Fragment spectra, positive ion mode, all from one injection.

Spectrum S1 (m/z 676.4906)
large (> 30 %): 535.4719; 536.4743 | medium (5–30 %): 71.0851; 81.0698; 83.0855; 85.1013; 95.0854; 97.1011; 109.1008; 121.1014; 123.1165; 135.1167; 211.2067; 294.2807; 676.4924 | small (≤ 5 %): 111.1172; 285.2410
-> Lipid: PE 31:1 (C36H70NO8P, [M+H]+). Retention time: 19.4 min.
Assigned peaks: 71.0851 C5H11+; 81.0698 C6H9+; 83.0855 C6H11+; 85.1013 C6H13+; 95.0854 C7H11+; 97.1011 C7H13+; 109.1008 C8H13+; 111.1172 C8H15+; 121.1014 C9H13+; 123.1165 C9H15+; 135.1167 C10H15+; 285.2410 C17H33O3+; 535.4719 C34H63O4+ (C2H8NO4P lost); 676.4924 C36H71NO8P+ (precursor)

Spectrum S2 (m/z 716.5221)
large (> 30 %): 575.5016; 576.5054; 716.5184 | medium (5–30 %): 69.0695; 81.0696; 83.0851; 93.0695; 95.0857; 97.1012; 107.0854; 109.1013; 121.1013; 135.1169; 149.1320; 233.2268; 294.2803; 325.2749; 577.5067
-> Fragments are those of a phosphatidylethanolamine. Mass fits PE 34:2, C39H74NO8P, as [M+H]+. Sum composition; the individual chains are not resolved. Retention time: 22.1 min.
Assigned peaks: 69.0695 C5H9+; 81.0696 C6H9+; 83.0851 C6H11+; 93.0695 C7H9+; 95.0857 C7H11+; 97.1012 C7H13+; 107.0854 C8H11+; 109.1013 C8H13+; 121.1013 C9H13+; 135.1169 C10H15+; 149.1320 C11H17+; 233.2268 C17H29+; 325.2749 C20H37O3+; 575.5016 C37H67O4+ (C2H8NO4P lost); 716.5184 C39H75NO8P+ (precursor)

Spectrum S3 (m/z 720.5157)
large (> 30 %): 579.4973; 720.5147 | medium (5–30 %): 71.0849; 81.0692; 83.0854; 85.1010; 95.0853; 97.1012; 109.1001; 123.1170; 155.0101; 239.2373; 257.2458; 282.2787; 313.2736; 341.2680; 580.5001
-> Tentative composition C38H75NO9P+. (p = 0.57). Retention time: 19.7 min.
Assigned peaks: 71.0849 C5H11+; 81.0692 C6H9+; 83.0854 C6H11+; 85.1010 C6H13+; 95.0853 C7H11+; 97.1012 C7H13+; 123.1170 C9H15+; 155.0101 C3H8O5P+; 239.2373 C16H31O+; 282.2787 C18H36NO+; 313.2736 C19H37O3+; 341.2680 C20H37O4+; 579.4973 C36H67O5+ (C2H8NO4P lost); 720.5147 C38H75NO9P+ (precursor)

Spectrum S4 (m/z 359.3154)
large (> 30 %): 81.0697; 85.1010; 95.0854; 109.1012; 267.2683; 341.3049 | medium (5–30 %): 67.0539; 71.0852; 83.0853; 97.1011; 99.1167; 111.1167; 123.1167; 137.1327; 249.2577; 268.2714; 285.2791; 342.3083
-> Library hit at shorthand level: MG 18:0 | C21H42O4 | [M+H]+. Retention time: 15.8 min.
Assigned peaks: 67.0539 C5H7+; 71.0852 C5H11+; 81.0697 C6H9+; 83.0853 C6H11+; 85.1010 C6H13+; 95.0854 C7H11+; 97.1011 C7H13+; 99.1167 C7H15+; 109.1012 C8H13+; 111.1167 C8H15+; 123.1167 C9H15+; 137.1327 C10H17+; 249.2577 C18H33+ (C3H10O4 lost); 267.2683 C18H35O+ (C3H8O3 lost); 285.2791 C18H37O2+ (C3H6O2 lost); 341.3049 C21H41O3+ (H2O lost)

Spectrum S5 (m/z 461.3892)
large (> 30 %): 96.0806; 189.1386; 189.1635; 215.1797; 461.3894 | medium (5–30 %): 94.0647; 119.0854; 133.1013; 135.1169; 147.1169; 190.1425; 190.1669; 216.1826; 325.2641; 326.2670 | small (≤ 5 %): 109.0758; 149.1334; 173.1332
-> Tentative composition C32H49N2+. (p = 0.79). Retention time: 19.6 min.
Assigned peaks: 94.0647 C6H8N+; 96.0806 C6H10N+; 109.0758 C6H9N2+; 119.0854 C9H11+; 133.1013 C10H13+; 135.1169 C10H15+; 147.1169 C11H15+; 173.1332 C13H17+; 189.1386 C12H17N2+; 189.1635 C14H21+; 215.1797 C16H23+; 325.2641 C22H33N2+ (C10H16 lost); 461.3894 C32H49N2+ (precursor)

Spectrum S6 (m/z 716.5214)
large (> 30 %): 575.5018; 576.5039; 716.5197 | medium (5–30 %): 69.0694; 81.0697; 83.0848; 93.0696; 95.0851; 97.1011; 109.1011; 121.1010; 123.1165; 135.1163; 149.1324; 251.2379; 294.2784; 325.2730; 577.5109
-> Fragments are those of a phosphatidylethanolamine. Mass fits PE 34:2, C39H74NO8P, as [M+H]+. Retention time: 22.0 min.
Assigned peaks: 69.0694 C5H9+; 81.0697 C6H9+; 83.0848 C6H11+; 93.0696 C7H9+; 95.0851 C7H11+; 97.1011 C7H13+; 109.1011 C8H13+; 121.1010 C9H13+; 123.1165 C9H15+; 135.1163 C10H15+; 149.1324 C11H17+; 251.2379 C17H31O+; 294.2784 C19H36NO+; 325.2730 C20H37O3+; 575.5018 C37H67O4+ (C2H8NO4P lost); 716.5197 C39H75NO8P+ (precursor)

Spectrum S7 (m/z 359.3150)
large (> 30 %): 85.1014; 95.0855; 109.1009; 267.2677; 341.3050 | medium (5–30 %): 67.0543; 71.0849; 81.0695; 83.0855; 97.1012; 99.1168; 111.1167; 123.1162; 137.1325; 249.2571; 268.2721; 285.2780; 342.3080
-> C21H42O4, [M+H]+: MG 18:0 or an isomer (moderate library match). Retention time: 16.0 min.
Assigned peaks: 67.0543 C5H7+; 71.0849 C5H11+; 81.0695 C6H9+; 83.0855 C6H11+; 85.1014 C6H13+; 95.0855 C7H11+; 97.1012 C7H13+; 99.1168 C7H15+; 109.1009 C8H13+; 111.1167 C8H15+; 123.1162 C9H15+; 137.1325 C10H17+; 249.2571 C18H33+ (C3H10O4 lost); 267.2677 C18H35O+ (C3H8O3 lost); 285.2780 C18H37O2+ (C3H6O2 lost); 341.3050 C21H41O3+ (H2O lost)

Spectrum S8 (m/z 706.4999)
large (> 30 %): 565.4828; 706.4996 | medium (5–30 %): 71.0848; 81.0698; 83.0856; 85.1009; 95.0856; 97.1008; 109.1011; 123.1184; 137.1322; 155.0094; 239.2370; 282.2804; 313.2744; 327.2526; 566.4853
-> Composition C37H73NO9P+; not identified further. (p = 0.94). Retention time: 18.2 min.
Assigned peaks: 71.0848 C5H11+; 81.0698 C6H9+; 83.0856 C6H11+; 85.1009 C6H13+; 95.0856 C7H11+; 97.1008 C7H13+; 109.1011 C8H13+; 137.1322 C10H17+; 155.0094 C3H8O5P+; 239.2370 C16H31O+; 313.2744 C19H37O3+; 327.2526 C19H35O4+; 565.4828 C35H65O5+ (C2H8NO4P lost); 706.4996 C37H73NO9P+ (precursor)

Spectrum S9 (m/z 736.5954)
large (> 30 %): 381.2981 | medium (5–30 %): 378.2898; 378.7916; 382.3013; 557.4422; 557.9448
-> Unassigned. Retention time: 15.8 min.

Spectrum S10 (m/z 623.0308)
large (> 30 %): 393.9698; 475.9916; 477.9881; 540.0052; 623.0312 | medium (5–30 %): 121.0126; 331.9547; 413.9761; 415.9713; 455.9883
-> No annotation. Retention time: 16.4 min.

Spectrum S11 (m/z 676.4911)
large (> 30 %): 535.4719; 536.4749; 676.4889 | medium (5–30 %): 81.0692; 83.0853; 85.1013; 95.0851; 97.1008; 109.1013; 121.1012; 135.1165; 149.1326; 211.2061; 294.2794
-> phosphatidylethanolamine; PE 31:1; C36H70NO8P; [M+H]+. Retention time: 19.2 min.
Assigned peaks: 81.0692 C6H9+; 83.0853 C6H11+; 85.1013 C6H13+; 95.0851 C7H11+; 97.1008 C7H13+; 109.1013 C8H13+; 121.1012 C9H13+; 135.1165 C10H15+; 149.1326 C11H17+; 211.2061 C14H27O+; 294.2794 C19H36NO+; 535.4719 C34H63O4+ (C2H8NO4P lost); 676.4889 C36H71NO8P+ (precursor)

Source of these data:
Organism: Burkholderia
Mass spectrometer: impact
Strain: Burkholderia multivorans ATCC 17616
Medium: LB
Extract: ethyl acetate
Time: 24 h
Title: Burkholderia trimethoprim LB
